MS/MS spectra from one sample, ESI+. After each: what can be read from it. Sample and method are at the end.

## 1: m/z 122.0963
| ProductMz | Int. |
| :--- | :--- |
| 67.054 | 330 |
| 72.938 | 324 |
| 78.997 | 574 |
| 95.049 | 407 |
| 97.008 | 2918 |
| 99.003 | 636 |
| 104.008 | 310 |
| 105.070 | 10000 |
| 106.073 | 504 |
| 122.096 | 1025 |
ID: Ion formula C8H12N+; adduct and structure open. Likely class: Benzene and substituted derivatives. tR 0.7 min.
Annotated peaks: 122.096 = precursor | 105.070 = C8H9+ (NH3 lost)

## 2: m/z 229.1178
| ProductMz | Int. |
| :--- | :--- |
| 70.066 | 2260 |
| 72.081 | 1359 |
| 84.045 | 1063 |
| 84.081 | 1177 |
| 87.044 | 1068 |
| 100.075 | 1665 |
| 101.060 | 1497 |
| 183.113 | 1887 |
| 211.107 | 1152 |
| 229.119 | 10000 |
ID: Ion formula C10H17N2O4+; adduct and structure open. Likely class: Carboxylic acids and derivatives. tR 0.4 min.
Annotated peaks: 229.119 = precursor | 211.107 = C10H15N2O3+ (H2O lost) | 183.113 = C9H15N2O2+ (CH2O2 lost) | 101.060 = C5H9O2+ | 100.075 = C5H10NO+ | 87.044 = C4H7O2+ | 84.081 = C5H10N+ | 84.045 = C4H6NO+ | 72.081 = C4H10N+ | 70.066 = C4H8N+

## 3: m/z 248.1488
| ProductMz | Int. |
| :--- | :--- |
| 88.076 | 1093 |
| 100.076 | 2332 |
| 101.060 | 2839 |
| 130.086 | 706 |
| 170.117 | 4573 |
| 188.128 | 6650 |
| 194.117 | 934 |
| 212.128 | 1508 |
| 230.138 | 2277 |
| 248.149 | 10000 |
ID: Likely formula C11H21NO5 ([M+H]+, ion C11H22NO5+). tR 0.4 min.
Annotated peaks: 248.149 = precursor | 230.138 = C11H20NO4+ (H2O lost) | 212.128 = C11H18NO3+ (2 H2O lost) | 194.117 = C11H16NO2+ (3 H2O lost) | 188.128 = C9H18NO3+ (C2H4O2 lost) | 170.117 = C9H16NO2+ (C2H6O3 lost) | 130.086 = C6H12NO2+ | 101.060 = C5H9O2+ | 100.076 = C5H10NO+ | 88.076 = C4H10NO+

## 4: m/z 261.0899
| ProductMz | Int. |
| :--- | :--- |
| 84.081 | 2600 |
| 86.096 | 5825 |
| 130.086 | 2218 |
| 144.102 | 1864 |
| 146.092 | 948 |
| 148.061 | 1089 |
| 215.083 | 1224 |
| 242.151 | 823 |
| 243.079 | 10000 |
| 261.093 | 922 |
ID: Likely formula C10H16N2O4S ([M+H]+, ion C10H17N2O4S+). tR 0.5 min.
Possible structures for C10H16N2O4S [M+H]+ (probability): Biotin sulfoxide, O=C(O)CCCCC1C2NC(=O)NC2C[S+]1[O-]: 50% | O=C(O)CCCCC1SC(O)C2NC(=O)NC12: 4% | O=C(O)CCCCC1SCC2(O)NC(=O)NC12: 3% | O=C(O)CSCC(=O)NC1CCCCNC1=O: 3% | something else: 40%
Annotated peaks: 261.093 = precursor | 243.079 = C10H15N2O3S+ (H2O lost) | 148.061 = C5H10NO4+ | 144.102 = C7H14NO2+ | 130.086 = C6H12NO2+ | 86.096 = C5H12N+ | 84.081 = C5H10N+

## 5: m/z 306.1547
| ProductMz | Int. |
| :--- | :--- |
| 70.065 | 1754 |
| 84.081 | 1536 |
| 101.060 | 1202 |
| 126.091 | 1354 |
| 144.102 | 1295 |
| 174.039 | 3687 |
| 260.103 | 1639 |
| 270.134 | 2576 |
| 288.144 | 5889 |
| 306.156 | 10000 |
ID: Ion formula C13H24NO7+; adduct and structure open. tR 0.4 min.
Annotated peaks: 306.156 = precursor | 288.144 = C13H22NO6+ (H2O lost) | 270.134 = C13H20NO5+ (2 H2O lost) | 174.039 = C6H8NO5+ | 144.102 = C7H14NO2+ | 126.091 = C7H12NO+ | 101.060 = C5H9O2+ | 84.081 = C5H10N+ | 70.065 = C4H8N+

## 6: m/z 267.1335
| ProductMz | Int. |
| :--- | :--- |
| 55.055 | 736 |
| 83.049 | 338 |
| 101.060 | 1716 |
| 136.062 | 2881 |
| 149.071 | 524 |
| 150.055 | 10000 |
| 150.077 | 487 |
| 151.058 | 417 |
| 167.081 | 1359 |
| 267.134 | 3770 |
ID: Ion formula C13H19N2O4+; adduct and structure open. This ion alone may not settle the call. tR 0.4 min.
Annotated peaks: 267.134 = precursor | 167.081 = C8H11N2O2+ | 150.077 = C5H12NO4+ | 150.055 = C8H8NO2+ | 149.071 = C8H9N2O+ | 101.060 = C5H9O2+ | 55.055 = C4H7+

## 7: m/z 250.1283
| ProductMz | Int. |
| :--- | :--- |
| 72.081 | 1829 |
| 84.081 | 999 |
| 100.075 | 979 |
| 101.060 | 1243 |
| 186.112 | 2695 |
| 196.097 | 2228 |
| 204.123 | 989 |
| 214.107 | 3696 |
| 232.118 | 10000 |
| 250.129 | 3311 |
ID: Likely formula C10H19NO6 ([M+H]+, ion C10H20NO6+). tR 0.3 min.
Possible structures for C10H19NO6 [M+H]+ (probability): CC(C)C(NCC1(O)OCC(O)C1O)C(=O)O (in silico): 12% | CC(C)C(NCC(=O)C(O)C(O)CO)C(=O)O: 8% | something else: 80%
Annotated peaks: 250.129 = precursor | 232.118 = C10H18NO5+ (H2O lost) | 214.107 = C10H16NO4+ (2 H2O lost) | 204.123 = C9H18NO4+ (CH2O2 lost) | 196.097 = C10H14NO3+ (3 H2O lost) | 186.112 = C9H16NO3+ (CH2O2 + H2O lost) | 101.060 = C5H9O2+ | 100.075 = C5H10NO+ | 84.081 = C5H10N+ | 72.081 = C4H10N+

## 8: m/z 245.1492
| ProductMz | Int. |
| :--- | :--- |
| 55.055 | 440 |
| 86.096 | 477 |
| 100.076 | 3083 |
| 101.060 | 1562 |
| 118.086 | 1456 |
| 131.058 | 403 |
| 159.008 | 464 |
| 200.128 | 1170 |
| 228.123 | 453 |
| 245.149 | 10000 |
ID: Ion formula C11H21N2O4+; adduct and structure open. Likely class: Carboxylic acids and derivatives. tR 0.5 min.
Annotated peaks: 245.149 = precursor | 228.123 = C11H18NO4+ (NH3 lost) | 200.128 = C10H18NO3+ (CH3NO lost) | 118.086 = C5H12NO2+ | 101.060 = C5H9O2+ | 100.076 = C5H10NO+ | 86.096 = C5H12N+ | 55.055 = C4H7+

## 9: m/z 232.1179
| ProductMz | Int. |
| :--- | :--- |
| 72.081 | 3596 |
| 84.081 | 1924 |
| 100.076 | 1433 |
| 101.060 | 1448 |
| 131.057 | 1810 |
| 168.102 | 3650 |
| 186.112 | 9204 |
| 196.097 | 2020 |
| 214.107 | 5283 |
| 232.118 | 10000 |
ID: Ion formula C10H18NO5+; adduct and structure open. Likely class: Carboxylic acids and derivatives. tR 0.3 min.
Annotated peaks: 232.118 = precursor | 214.107 = C10H16NO4+ (H2O lost) | 196.097 = C10H14NO3+ (2 H2O lost) | 186.112 = C9H16NO3+ (CH2O2 lost) | 168.102 = C9H14NO2+ (CH2O2 + H2O lost) | 101.060 = C5H9O2+ | 100.076 = C5H10NO+ | 84.081 = C5H10N+ | 72.081 = C4H10N+

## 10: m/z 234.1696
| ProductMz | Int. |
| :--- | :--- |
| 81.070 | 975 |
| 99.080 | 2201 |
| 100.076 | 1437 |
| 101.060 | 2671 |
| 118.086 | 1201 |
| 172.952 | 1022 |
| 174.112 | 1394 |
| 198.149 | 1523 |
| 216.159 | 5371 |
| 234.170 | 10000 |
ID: Likely formula C11H23NO4 ([M+H]+, ion C11H24NO4+). tR 0.4 min.
Annotated peaks: 234.170 = precursor | 216.159 = C11H22NO3+ (H2O lost) | 198.149 = C11H20NO2+ (2 H2O lost) | 174.112 = C8H16NO3+ (C3H8O lost) | 118.086 = C5H12NO2+ | 101.060 = C5H9O2+ | 100.076 = C5H10NO+ | 99.080 = C6H11O+ | 81.070 = C6H9+

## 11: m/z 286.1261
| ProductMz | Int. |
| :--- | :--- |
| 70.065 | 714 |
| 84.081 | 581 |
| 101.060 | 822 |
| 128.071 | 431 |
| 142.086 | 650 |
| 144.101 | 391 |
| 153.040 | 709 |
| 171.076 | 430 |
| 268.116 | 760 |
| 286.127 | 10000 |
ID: Likely formula C11H21NO6 ([M+Na]+, ion C11H21NNaO6+). Likely class: Carboxylic acids and derivatives. This ion alone may not settle the call. tR 0.4 min.
Annotated peaks: 286.127 = precursor | 268.116 = C11H19NNaO5+ (H2O lost) | 144.101 = C7H14NO2+ | 142.086 = C7H12NO2+ | 128.071 = C6H10NO2+ | 101.060 = C5H9O2+ | 84.081 = C5H10N+ | 70.065 = C4H8N+

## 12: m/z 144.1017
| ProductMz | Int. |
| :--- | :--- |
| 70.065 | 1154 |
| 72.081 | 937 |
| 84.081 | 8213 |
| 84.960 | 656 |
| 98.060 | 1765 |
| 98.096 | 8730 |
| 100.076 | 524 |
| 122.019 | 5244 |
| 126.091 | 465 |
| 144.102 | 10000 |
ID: Ion formula C7H14NO2+; adduct and structure open. tR 0.4 min.
Annotated peaks: 144.102 = precursor | 126.091 = C7H12NO+ (H2O lost) | 100.076 = C5H10NO+ (C2H4O lost) | 98.096 = C6H12N+ (CH2O2 lost) | 98.060 = C5H8NO+ (C2H6O lost) | 84.081 = C5H10N+ (C2H4O2 lost) | 72.081 = C4H10N+ (C3H4O2 lost) | 70.065 = C4H8N+ (C3H6O2 lost)

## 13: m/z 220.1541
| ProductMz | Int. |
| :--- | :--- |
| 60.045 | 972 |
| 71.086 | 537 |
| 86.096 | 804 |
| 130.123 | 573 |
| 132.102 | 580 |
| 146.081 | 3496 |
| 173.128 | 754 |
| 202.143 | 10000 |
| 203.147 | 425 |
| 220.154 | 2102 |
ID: Likely formula C10H21NO4 ([M+H]+, ion C10H22NO4+). tR 0.5 min.
Annotated peaks: 220.154 = precursor | 202.143 = C10H20NO3+ (H2O lost) | 146.081 = C6H12NO3+ (C4H10O lost) | 132.102 = C6H14NO2+ (C4H8O2 lost) | 130.123 = C7H16NO+ (C3H6O3 lost) | 86.096 = C5H12N+ | 71.086 = C5H11+ | 60.045 = C2H6NO+

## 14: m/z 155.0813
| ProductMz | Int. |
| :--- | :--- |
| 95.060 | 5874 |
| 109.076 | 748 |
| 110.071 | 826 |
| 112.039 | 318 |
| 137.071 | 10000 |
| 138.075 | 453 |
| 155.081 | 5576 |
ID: Likely formula C7H10N2O2 ([M+H]+, ion C7H11N2O2+). tR 0.3 min.
Possible structures for C7H10N2O2 [M+H]+ (probability): 3-(1-methylimidazol-4-yl)propanoic acid, Cn1cnc(CCC(=O)O)c1: 10% | something else: 90%
Annotated peaks: 155.081 = precursor | 137.071 = C7H9N2O+ (H2O lost) | 109.076 = C6H9N2+ (CH2O2 lost) | 95.060 = C5H7N2+ (C2H4O2 lost)

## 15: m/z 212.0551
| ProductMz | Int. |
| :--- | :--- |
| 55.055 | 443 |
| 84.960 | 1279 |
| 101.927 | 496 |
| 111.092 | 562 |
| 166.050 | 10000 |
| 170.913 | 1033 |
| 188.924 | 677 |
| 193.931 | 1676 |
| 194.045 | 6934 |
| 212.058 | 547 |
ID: Likely formula C9H9NO5 ([M+H]+, ion C9H10NO5+). tR 0.9 min.
Possible structures for C9H9NO5 [M+H]+ (probability): DIMBOA, COc1ccc2c(c1)OC(O)C(=O)N2O: 35% | 4-(3,5-dihydroxy-2-pyridinyl)-4-oxobutanoic acid, O=C(O)CCC(=O)c1ncc(O)cc1O: 4% | O=C(O)CNc1cc(C(=O)O)ccc1O (in silico): 3% | something else: 58%
Annotated peaks: 194.045 = C9H8NO4+ (H2O lost) | 166.050 = C8H8NO3+ (CH2O2 lost) | 55.055 = C4H7+

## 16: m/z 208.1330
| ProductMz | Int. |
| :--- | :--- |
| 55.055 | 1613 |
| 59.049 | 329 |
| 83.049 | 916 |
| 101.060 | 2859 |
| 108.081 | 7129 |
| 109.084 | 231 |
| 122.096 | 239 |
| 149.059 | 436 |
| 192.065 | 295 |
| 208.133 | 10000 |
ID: Ion formula C12H18NO2+; adduct and structure open. tR 0.5 min.
Annotated peaks: 208.133 = precursor | 149.059 = C9H9O2+ (C3H9N lost) | 108.081 = C7H10N+ | 101.060 = C5H9O2+ | 83.049 = C5H7O+ | 59.049 = C3H7O+ | 55.055 = C4H7+

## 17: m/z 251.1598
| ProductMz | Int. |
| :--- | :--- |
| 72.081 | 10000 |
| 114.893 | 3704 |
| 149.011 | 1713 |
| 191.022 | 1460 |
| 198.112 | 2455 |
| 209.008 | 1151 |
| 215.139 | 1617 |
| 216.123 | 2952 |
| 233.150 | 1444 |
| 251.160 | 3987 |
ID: Likely formula C10H22N2O5 ([M+H]+, ion C10H23N2O5+). Likely class: Organooxygen compounds. tR 0.3 min.
Possible structures for C10H22N2O5 [M+H]+ (probability): NCCCCNCC(=O)C(O)C(O)C(O)CO (in silico): 8% | NCCCCNCC1(O)OCC(O)C(O)C1O (in silico): 5% | NCCCCNCC1(O)OC(CO)C(O)C1O (in silico): 4% | something else: 83%
Annotated peaks: 251.160 = precursor | 233.150 = C10H21N2O4+ (H2O lost) | 216.123 = C10H18NO4+ (H2O + NH3 lost) | 215.139 = C10H19N2O3+ (2 H2O lost) | 198.112 = C10H16NO3+ (2 H2O + NH3 lost) | 72.081 = C4H10N+

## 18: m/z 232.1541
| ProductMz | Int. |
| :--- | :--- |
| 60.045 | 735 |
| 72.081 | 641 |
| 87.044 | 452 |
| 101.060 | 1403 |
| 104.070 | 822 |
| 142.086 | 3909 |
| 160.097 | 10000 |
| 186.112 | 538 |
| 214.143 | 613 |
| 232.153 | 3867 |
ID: Ion formula C11H22NO4+; adduct and structure open. tR 0.5 min.
Annotated peaks: 232.153 = precursor | 214.143 = C11H20NO3+ (H2O lost) | 186.112 = C9H16NO3+ (C2H6O lost) | 160.097 = C7H14NO3+ (C4H8O lost) | 142.086 = C7H12NO2+ (C4H10O2 lost) | 104.070 = C4H10NO2+ | 101.060 = C5H9O2+ | 87.044 = C4H7O2+ | 72.081 = C4H10N+ | 60.045 = C2H6NO+

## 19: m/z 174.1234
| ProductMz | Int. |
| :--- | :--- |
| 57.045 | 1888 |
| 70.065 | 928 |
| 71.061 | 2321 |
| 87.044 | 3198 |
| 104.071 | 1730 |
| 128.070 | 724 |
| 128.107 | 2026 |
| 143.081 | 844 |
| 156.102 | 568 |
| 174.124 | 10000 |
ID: Likely formula C7H15N3O2 ([M+H]+, ion C7H16N3O2+). Likely class: Carboxylic acids and derivatives. tR 0.4 min.
Possible structures for C7H15N3O2 [M+H]+ (probability): CN=C(NC)NCCCC(=O)O (in silico): 21% | something else: 79%
Annotated peaks: 174.124 = precursor | 143.081 = C6H11N2O2+ (CH5N lost) | 128.070 = C6H10NO2+ (CH6N2 lost) | 104.071 = C4H10NO2+ (C3H6N2 lost) | 87.044 = C4H7O2+ (C3H9N3 lost) | 71.061 = C3H7N2+ | 70.065 = C4H8N+ | 57.045 = C2H5N2+

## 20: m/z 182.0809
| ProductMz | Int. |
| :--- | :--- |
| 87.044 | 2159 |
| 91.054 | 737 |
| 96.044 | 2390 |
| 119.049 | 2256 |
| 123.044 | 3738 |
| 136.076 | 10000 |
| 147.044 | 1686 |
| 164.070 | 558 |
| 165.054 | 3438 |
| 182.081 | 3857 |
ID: Formula C9H11NO3, ion [M+H]+. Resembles Tyrosine (NC(Cc1ccc(O)cc1)C(=O)O) but not peak for peak; possibly an isomer. (Carboxylic acids and derivatives). tR 0.4 min.
Annotated peaks: 182.081 = precursor | 165.054 = C9H9O3+ (NH3 lost) | 147.044 = C9H7O2+ (H2O + NH3 lost) | 136.076 = C8H10NO+ (CH2O2 lost) | 123.044 = C7H7O2+ (C2H5NO lost) | 119.049 = C8H7O+ (CH5NO2 lost) | 91.054 = C7H7+ (C2H5NO3 lost)

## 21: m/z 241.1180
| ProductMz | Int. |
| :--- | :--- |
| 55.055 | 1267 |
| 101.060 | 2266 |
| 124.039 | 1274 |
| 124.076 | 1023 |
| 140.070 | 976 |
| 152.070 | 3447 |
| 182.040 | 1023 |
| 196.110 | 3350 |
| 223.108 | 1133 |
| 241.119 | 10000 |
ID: Ion formula C11H17N2O4+; adduct and structure open. tR 0.4 min.
Annotated peaks: 241.119 = precursor | 223.108 = C11H15N2O3+ (H2O lost) | 152.070 = C8H10NO2+ (C3H7NO2 lost) | 140.070 = C7H10NO2+ | 124.076 = C7H10NO+ | 124.039 = C6H6NO2+ | 101.060 = C5H9O2+ | 55.055 = C4H7+

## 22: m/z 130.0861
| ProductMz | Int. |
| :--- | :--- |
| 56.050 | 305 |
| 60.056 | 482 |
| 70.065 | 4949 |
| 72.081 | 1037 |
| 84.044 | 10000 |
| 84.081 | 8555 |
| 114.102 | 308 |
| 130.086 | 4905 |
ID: Ion formula C6H12NO2+; adduct and structure open. Likely class: Carboxylic acids and derivatives. tR 0.3 min.
Annotated peaks: 130.086 = precursor | 84.081 = C5H10N+ (CH2O2 lost) | 84.044 = C4H6NO+ (C2H6O lost) | 72.081 = C4H10N+ (C2H2O2 lost) | 70.065 = C4H8N+ (C2H4O2 lost)

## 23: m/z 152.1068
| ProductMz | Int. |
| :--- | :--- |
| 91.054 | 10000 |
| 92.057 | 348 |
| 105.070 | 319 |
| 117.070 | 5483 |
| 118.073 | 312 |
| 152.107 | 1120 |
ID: Ion formula C9H14NO+; adduct and structure open. Likely class: Benzene and substituted derivatives. tR 0.6 min.
Annotated peaks: 152.107 = precursor | 117.070 = C9H9+ (H2O + NH3 lost) | 91.054 = C7H7+ (C2H7NO lost)

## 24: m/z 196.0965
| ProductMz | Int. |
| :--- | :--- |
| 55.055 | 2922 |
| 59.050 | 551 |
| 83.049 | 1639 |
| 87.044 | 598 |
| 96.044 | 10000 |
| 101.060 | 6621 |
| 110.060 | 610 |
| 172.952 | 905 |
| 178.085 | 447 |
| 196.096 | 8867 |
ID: Ion formula C10H14NO3+; adduct and structure open. tR 0.4 min.
Annotated peaks: 196.096 = precursor | 178.085 = C10H12NO2+ (H2O lost) | 110.060 = C6H8NO+ (C4H6O2 lost) | 101.060 = C5H9O2+ (C5H5NO lost) | 96.044 = C5H6NO+ | 87.044 = C4H7O2+ | 83.049 = C5H7O+ | 59.050 = C3H7O+ | 55.055 = C4H7+

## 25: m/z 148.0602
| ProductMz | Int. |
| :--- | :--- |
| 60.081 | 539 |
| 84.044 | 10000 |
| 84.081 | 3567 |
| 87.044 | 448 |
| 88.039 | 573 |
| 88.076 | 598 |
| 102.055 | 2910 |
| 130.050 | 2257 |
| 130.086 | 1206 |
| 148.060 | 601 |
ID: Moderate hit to glutamic acid, O=C(O)CCC(N)C(=O)O; C5H9NO4 as [M+H]+. The formula is firmer than the structure. (Carboxylic acids and derivatives). tR 0.3 min.
Annotated peaks: 148.060 = precursor | 130.050 = C5H8NO3+ (H2O lost) | 102.055 = C4H8NO2+ (CH2O2 lost) | 84.044 = C4H6NO+ (CH2O2 + H2O lost)

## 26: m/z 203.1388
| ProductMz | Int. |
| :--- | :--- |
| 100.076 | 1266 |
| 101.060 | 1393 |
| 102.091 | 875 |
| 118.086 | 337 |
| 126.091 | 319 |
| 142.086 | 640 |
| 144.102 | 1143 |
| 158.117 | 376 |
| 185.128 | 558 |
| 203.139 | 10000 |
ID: Ion formula C9H19N2O3+; adduct and structure open. tR 0.4 min.
Annotated peaks: 203.139 = precursor | 185.128 = C9H17N2O2+ (H2O lost) | 158.117 = C8H16NO2+ (CH3NO lost) | 144.102 = C7H14NO2+ (C2H5NO lost) | 142.086 = C7H12NO2+ (C2H7NO lost) | 126.091 = C7H12NO+ (C2H7NO2 lost) | 118.086 = C5H12NO2+ (C4H7NO lost) | 102.091 = C5H12NO+ | 101.060 = C5H9O2+ | 100.076 = C5H10NO+

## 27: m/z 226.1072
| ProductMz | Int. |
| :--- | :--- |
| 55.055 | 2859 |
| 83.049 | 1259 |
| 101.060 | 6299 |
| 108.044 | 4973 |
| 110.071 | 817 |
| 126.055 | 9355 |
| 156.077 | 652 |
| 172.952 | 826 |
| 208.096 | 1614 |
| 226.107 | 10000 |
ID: Ion formula C11H16NO4+; adduct and structure open. tR 0.4 min.
Annotated peaks: 226.107 = precursor | 208.096 = C11H14NO3+ (H2O lost) | 126.055 = C6H8NO2+ | 108.044 = C6H6NO+ | 101.060 = C5H9O2+ | 83.049 = C5H7O+ | 55.055 = C4H7+

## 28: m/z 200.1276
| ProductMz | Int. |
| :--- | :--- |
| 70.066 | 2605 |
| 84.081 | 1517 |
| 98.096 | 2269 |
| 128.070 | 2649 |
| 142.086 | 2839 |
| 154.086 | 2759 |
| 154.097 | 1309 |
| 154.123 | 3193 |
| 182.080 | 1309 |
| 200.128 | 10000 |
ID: Ion formula C10H18NO3+; adduct and structure open. tR 0.4 min.
Annotated peaks: 200.128 = precursor | 154.123 = C9H16NO+ (CH2O2 lost) | 154.086 = C8H12NO2+ (C2H6O lost) | 142.086 = C7H12NO2+ (C3H6O lost) | 128.070 = C6H10NO2+ (C4H8O lost) | 98.096 = C6H12N+ | 84.081 = C5H10N+ | 70.066 = C4H8N+

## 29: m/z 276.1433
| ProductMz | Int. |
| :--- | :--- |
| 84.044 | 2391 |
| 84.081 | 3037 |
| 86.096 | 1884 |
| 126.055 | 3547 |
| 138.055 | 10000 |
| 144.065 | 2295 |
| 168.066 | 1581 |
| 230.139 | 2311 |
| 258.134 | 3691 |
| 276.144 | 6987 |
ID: Ion formula C12H22NO6+; adduct and structure open. tR 0.4 min.
Possible structures for C12H23NO7 [M+H-H2O]+ (probability): CC(C)CC(NC(C=O)C(O)C(O)C(O)CO)C(=O)O: 24% | CC(C)CC(NCC(=O)C(O)C(O)C(O)CO)C(=O)O: 6% | something else: 70%
Annotated peaks: 276.144 = precursor | 258.134 = C12H20NO5+ (H2O lost) | 230.139 = C11H20NO4+ (CH2O2 lost) | 144.065 = C6H10NO3+ | 138.055 = C7H8NO2+ | 126.055 = C6H8NO2+ | 86.096 = C5H12N+ | 84.081 = C5H10N+ | 84.044 = C4H6NO+

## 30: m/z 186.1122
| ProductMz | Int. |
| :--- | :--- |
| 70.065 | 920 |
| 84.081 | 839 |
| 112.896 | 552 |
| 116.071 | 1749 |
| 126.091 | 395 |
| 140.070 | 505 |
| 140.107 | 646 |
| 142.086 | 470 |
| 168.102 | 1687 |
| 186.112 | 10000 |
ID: Ion formula C9H16NO3+; adduct and structure open. tR 0.3 min.
Annotated peaks: 186.112 = precursor | 168.102 = C9H14NO2+ (H2O lost) | 142.086 = C7H12NO2+ (C2H4O lost) | 140.107 = C8H14NO+ (CH2O2 lost) | 140.070 = C7H10NO2+ (C2H6O lost) | 126.091 = C7H12NO+ (C2H4O2 lost) | 116.071 = C5H10NO2+ (C4H6O lost) | 84.081 = C5H10N+ | 70.065 = C4H8N+

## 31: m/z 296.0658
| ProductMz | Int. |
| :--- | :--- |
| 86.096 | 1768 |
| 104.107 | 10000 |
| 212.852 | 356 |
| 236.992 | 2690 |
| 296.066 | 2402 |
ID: Glycero-3-phosphocholine, C[N+](C)(C)CCOP(=O)([O-])OCC(O)CO; C8H20NO6P, [M+K]+. No standard was run. Likely class: Glycerophospholipids. tR 0.3 min.
Possible structures for C8H20NO6P [M+K]+ (probability): Glycero-3-phosphocholine, C[N+](C)(C)CCOP(=O)([O-])OCC(O)CO: 95% | something else: 5%
Annotated peaks: 296.066 = precursor | 236.992 = C5H11KO6P+ (*CCOP(=O)([O-])OCC(O)CO) | 104.107 = C5H14NO+ choline | 86.096 = C5H12N+

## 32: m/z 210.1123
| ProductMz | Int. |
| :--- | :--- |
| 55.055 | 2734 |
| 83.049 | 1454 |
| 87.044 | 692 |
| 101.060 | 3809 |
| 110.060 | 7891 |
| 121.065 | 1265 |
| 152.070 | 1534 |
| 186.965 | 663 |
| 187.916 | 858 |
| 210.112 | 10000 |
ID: Ion formula C11H16NO3+; adduct and structure open. tR 0.5 min.
Possible structures for C11H15NO3 [M+H]+ (probability): 5-(4-methyl-2-oxo-1-pyridinyl)pentanoic acid, Cc1ccn(CCCCC(=O)O)c(=O)c1: 6% | 5-(3-methyl-2-oxo-1-pyridinyl)pentanoic acid, Cc1cccn(CCCCC(=O)O)c1=O: 4% | something else: 90%
Annotated peaks: 210.112 = precursor | 152.070 = C8H10NO2+ (C3H6O lost) | 121.065 = C8H9O+ (C3H7NO2 lost) | 110.060 = C6H8NO+ | 101.060 = C5H9O2+ | 87.044 = C4H7O2+ | 83.049 = C5H7O+ | 55.055 = C4H7+

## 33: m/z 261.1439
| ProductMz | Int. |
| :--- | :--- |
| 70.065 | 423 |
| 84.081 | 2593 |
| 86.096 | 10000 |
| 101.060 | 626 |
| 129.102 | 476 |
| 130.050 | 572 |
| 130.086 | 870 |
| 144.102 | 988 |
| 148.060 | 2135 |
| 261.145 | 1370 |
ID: Likely formula C11H20N2O5 ([M+H]+, ion C11H21N2O5+). Likely class: Carboxylic acids and derivatives. tR 0.4 min.
Possible structures for C11H20N2O5 [M+H]+ (probability): Leu-Glu, CC(C)CC(N)C(=O)NC(CCC(=O)O)C(=O)O: 11% | Isoleucylglutamate, CCC(C)C(N)C(=O)NC(CCC(=O)O)C(=O)O: 5% | something else: 84%
Annotated peaks: 261.145 = precursor | 148.060 = C5H10NO4+ | 144.102 = C7H14NO2+ | 130.086 = C6H12NO2+ | 130.050 = C5H8NO3+ | 129.102 = C6H13N2O+ | 101.060 = C5H9O2+ | 86.096 = C5H12N+ | 84.081 = C5H10N+ | 70.065 = C4H8N+

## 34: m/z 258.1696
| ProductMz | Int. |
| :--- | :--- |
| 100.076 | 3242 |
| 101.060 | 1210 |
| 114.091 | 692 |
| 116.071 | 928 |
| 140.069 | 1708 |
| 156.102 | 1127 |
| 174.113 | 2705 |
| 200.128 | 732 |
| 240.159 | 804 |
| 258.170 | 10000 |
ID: Ion formula C13H24NO4+; adduct and structure open. tR 0.5 min.
Annotated peaks: 258.170 = precursor | 240.159 = C13H22NO3+ (H2O lost) | 200.128 = C10H18NO3+ (C3H6O lost) | 174.113 = C8H16NO3+ (C5H8O lost) | 156.102 = C8H14NO2+ | 116.071 = C5H10NO2+ | 114.091 = C6H12NO+ | 101.060 = C5H9O2+ | 100.076 = C5H10NO+

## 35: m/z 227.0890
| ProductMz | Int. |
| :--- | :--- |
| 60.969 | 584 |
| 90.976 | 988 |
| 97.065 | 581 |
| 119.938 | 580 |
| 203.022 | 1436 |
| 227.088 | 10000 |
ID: Unknown. tR 0.7 min.

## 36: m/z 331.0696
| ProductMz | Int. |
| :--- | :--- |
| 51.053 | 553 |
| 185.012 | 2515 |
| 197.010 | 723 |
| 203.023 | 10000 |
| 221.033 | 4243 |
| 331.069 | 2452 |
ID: Unknown. tR 0.7 min.

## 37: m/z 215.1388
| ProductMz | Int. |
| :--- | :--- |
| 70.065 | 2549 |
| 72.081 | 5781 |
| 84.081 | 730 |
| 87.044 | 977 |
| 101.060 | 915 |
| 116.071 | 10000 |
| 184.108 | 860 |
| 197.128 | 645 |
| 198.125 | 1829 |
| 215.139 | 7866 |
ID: Tentative: Valylproline (C10H18N2O3, [M+H]+), C(=O)(C(N)C(C)C)N1CCCC1C(=O)O, or a close isomer. Belongs to Organic acids and derivatives > Carboxylic acids and derivatives. tR 0.4 min.
Annotated peaks: 215.139 = precursor | 116.071 = C5H10NO2+ (C5H9NO lost) | 84.081 = C5H10N+ | 72.081 = C4H10N+ | 70.065 = C4H8N+

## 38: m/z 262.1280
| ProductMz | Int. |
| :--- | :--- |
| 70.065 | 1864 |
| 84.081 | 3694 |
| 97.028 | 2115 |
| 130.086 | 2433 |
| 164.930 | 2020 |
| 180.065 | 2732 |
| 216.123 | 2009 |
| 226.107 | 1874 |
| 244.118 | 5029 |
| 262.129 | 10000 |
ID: Ion formula C11H20NO6+; adduct and structure open. tR 0.3 min.
Possible structures for C11H21NO7 [M+H-H2O]+ (probability): CC(C)C(NCC(=O)C(O)C(O)C(O)CO)C(=O)O: 9% | N-(1-Deoxy-1-fructosyl)valine, CC(C)C(NCC1(O)OC(CO)C(O)C1O)C(=O)O: 4% | something else: 87%
Annotated peaks: 262.129 = precursor | 244.118 = C11H18NO5+ (H2O lost) | 226.107 = C11H16NO4+ (2 H2O lost) | 216.123 = C10H18NO4+ (CH2O2 lost) | 180.065 = C9H10NO3+ (C2H10O3 lost) | 130.086 = C6H12NO2+ | 97.028 = C5H5O2+ | 84.081 = C5H10N+ | 70.065 = C4H8N+

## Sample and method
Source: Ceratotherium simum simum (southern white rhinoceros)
Mass spectrometer: Q Exactive
Material: feces
Setting: zoo
Extract: methanol-water (1:1)
Latitude and longitude as deposited: 32.88 N, 117.23 W
Health: healthy
Method: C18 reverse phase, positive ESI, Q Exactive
Sex: female
Data set: SD Zoo - Rhino fecal samples 2019
Accession: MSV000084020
